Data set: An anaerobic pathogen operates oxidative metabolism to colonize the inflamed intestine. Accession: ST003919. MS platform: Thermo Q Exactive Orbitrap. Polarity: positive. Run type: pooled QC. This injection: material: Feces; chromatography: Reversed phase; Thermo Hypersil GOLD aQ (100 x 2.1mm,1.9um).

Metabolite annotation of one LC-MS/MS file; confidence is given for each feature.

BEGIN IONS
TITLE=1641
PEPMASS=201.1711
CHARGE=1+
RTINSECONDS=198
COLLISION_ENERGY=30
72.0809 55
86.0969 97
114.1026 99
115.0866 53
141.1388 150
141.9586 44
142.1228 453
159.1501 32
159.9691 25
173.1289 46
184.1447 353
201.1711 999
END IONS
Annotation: Ion C9H21N4O+, likely [M+H]+ of C9H20N4O; structure open. Confidence 0.98.
Structure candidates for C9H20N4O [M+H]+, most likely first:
- N-[4-(diaminomethylideneamino)butyl]butanamide, CCCC(=O)NCCCCNC(=N)N 0.20
- not listed 0.80
Annotated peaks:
- 72.0809: C4H10N+
- 86.0969: C5H12N+
- 114.1026: C5H12N3+ (loss of C4H9NO)
- 115.0866: C5H11N2O+ (loss of C4H10N2)
- 141.1388: C8H17N2+ (loss of CH4N2O)
- 142.1228: C8H16NO+ (loss of CH5N3)
- 159.1501: C8H19N2O+ (loss of CH2N2)
- 184.1447: C9H18N3O+ (loss of NH3)
- 201.1711: C9H21N4O+ precursor

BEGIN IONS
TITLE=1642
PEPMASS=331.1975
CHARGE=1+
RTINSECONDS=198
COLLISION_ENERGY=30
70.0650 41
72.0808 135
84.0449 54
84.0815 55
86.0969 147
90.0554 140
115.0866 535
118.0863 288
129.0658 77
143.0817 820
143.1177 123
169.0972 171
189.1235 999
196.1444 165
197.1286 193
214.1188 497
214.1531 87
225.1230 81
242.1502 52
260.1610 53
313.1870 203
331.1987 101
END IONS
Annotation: Ion C14H27N4O5+, likely [M+H]+ of C14H26N4O5; structure open. Confidence 0.99.
Structure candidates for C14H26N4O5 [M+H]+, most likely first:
- CC(N)C(=O)NC(C)C(=O)NC(C)C(=O)NC(C(=O)O)C(C)C 0.44
- not listed 0.56
Annotated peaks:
- 70.0650: C4H8N+
- 72.0808: C4H10N+
- 84.0449: C4H6NO+
- 84.0815: C5H10N+
- 86.0969: C5H12N+
- 90.0554: C3H8NO2+
- 115.0866: C5H11N2O+
- 118.0863: C5H12NO2+
- 129.0658: C5H9N2O2+
- 143.0817: C6H11N2O2+
- 143.1177: C7H15N2O+
- 169.0972: C8H13N2O2+
- 189.1235: C8H17N2O3+
- 196.1444: C10H18N3O+
- 197.1286: C10H17N2O2+
- 214.1188: C9H16N3O3+
- 225.1230: C11H17N2O3+
- 242.1502: C11H20N3O3+ (loss of C3H7NO2)
- 260.1610: C11H22N3O4+ (loss of C3H5NO)
- 313.1870: C14H25N4O4+ (loss of H2O)
- 331.1987: C14H27N4O5+ precursor

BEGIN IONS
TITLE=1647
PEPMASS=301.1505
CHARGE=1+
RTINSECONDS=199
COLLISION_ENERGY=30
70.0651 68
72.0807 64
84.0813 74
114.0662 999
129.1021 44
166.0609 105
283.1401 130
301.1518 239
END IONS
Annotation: Ion C12H21N4O5+, likely [M+H]+ of C12H20N4O5; structure open. Confidence 0.84.
Annotated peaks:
- 70.0651: C4H8N+
- 72.0807: C4H10N+
- 84.0813: C5H10N+
- 114.0662: C4H8N3O+
- 129.1021: C6H13N2O+
- 166.0609: C7H8N3O2+
- 283.1401: C12H19N4O4+ (loss of H2O)
- 301.1518: C12H21N4O5+ precursor

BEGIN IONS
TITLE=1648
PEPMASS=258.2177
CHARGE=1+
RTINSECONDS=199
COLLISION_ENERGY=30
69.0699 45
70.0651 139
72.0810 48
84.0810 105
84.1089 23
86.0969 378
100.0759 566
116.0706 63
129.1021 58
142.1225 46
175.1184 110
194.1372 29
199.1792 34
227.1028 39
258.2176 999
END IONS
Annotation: Ion C13H28N3O2+, likely [M+H]+ of C13H27N3O2; structure open. Confidence 0.90.
Annotated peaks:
- 69.0699: C5H9+
- 70.0651: C4H8N+
- 72.0810: C4H10N+
- 84.0810: C5H10N+
- 86.0969: C5H12N+
- 100.0759: C5H10NO+
- 116.0706: C5H10NO2+
- 129.1021: C6H13N2O+
- 142.1225: C8H16NO+
- 258.2176: C13H28N3O2+ precursor

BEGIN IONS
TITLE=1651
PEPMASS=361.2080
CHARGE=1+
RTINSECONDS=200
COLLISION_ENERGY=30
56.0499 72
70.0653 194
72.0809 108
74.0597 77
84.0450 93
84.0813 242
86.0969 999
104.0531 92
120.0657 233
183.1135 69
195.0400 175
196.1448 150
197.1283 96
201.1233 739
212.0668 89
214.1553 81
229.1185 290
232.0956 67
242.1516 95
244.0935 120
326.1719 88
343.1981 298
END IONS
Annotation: Ion C15H29N4O6+, likely [M+H]+ of C15H28N4O6; structure open. Confidence 0.96.
Annotated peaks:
- 56.0499: C3H6N+
- 70.0653: C4H8N+
- 72.0809: C4H10N+
- 74.0597: C3H8NO+
- 84.0450: C4H6NO+
- 84.0813: C5H10N+
- 86.0969: C5H12N+
- 120.0657: C4H10NO3+
- 183.1135: C9H15N2O2+
- 195.0400: C8H7N2O4+
- 196.1448: C10H18N3O+
- 197.1283: C10H17N2O2+
- 201.1233: C9H17N2O3+
- 214.1553: C10H20N3O2+
- 229.1185: C10H17N2O4+
- 244.0935: C9H14N3O5+
- 326.1719: C15H24N3O5+ (loss of H2O + NH3)
- 343.1981: C15H27N4O5+ (loss of H2O)

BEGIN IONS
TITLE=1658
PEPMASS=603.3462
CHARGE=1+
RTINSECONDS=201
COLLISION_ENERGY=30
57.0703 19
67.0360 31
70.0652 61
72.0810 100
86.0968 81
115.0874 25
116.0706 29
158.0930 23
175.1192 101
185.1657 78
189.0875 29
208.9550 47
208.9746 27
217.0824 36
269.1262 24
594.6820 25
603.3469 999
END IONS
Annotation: Ion C25H47N8O9+, likely [M+H]+ of C25H46N8O9; structure open. Confidence 0.97.
Annotated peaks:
- 57.0703: C4H9+
- 70.0652: C4H8N+
- 72.0810: C4H10N+
- 86.0968: C5H12N+
- 115.0874: C5H11N2O+
- 116.0706: C5H10NO2+
- 158.0930: C6H12N3O2+
- 175.1192: C6H15N4O2+
- 185.1657: C10H21N2O+
- 269.1262: C12H13N8+
- 603.3469: C25H47N8O9+ precursor

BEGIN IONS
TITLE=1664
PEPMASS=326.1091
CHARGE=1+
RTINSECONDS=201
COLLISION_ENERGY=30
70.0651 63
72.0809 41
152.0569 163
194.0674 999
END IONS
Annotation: Ion C12H16N5O6+, likely [M+H]+ of C12H15N5O6; structure open. Confidence 0.97.
Structure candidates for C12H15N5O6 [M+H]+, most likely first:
- CC(=O)Nc1nc2c(ncn2C2OC(CO)C(O)C2O)c(=O)[nH]1 0.37
- not listed 0.63
Annotated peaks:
- 70.0651: C4H8N+
- 72.0809: C4H10N+
- 152.0569: C5H6N5O+
- 194.0674: C7H8N5O2+

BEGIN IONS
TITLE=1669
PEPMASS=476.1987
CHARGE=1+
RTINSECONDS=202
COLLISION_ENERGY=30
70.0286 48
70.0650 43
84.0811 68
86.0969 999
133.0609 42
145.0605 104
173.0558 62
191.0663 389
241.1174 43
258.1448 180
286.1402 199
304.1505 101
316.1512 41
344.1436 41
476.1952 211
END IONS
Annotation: Ion C18H30N5O10+, likely [M+H]+ of C18H29N5O10; structure open. Confidence 0.98.
Annotated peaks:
- 70.0286: C3H4NO+
- 70.0650: C4H8N+
- 84.0811: C5H10N+
- 86.0969: C5H12N+
- 133.0609: C4H9N2O3+
- 145.0605: C5H9N2O3+
- 173.0558: C6H9N2O4+
- 191.0663: C6H11N2O5+
- 258.1448: C11H20N3O4+
- 286.1402: C12H20N3O5+
- 304.1505: C12H22N3O6+
- 316.1512: C13H22N3O6+
- 476.1952: C18H30N5O10+ precursor
